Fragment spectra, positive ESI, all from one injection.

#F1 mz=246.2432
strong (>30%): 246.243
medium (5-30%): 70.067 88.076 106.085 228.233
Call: Ion formula C14H32NO2+; adduct and structure open. Confidence 1.00. Observed at 5.3 min.
Annotated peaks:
m/z 228.233 C14H30NO+ (loss of H2O)
m/z 246.243 C14H32NO2+ precursor

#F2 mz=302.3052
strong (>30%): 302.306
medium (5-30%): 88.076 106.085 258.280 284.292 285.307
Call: Likely formula C18H39NO2 ([M+H]+, ion C18H40NO2+). Confidence 0.95. Observed at 6.5 min.
Candidates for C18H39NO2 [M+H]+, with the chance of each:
2,2'-(Tetradecylimino)diethanol, CCCCCCCCCCCCCCN(CCO)CCO: 0.42
none of these: 0.58
Annotated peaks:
m/z 88.076 C4H10NO+
m/z 106.085 C4H12NO2+ (loss of C14H28)
m/z 258.280 C16H36NO+ (loss of C2H4O)
m/z 284.292 C18H38NO+ (loss of H2O)
m/z 302.306 C18H40NO2+ precursor

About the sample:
Mass spectrometer: impact
Run type: blank
Method: C18 reversed-phase UHPLC, positive mode, Bruker maXis Impact
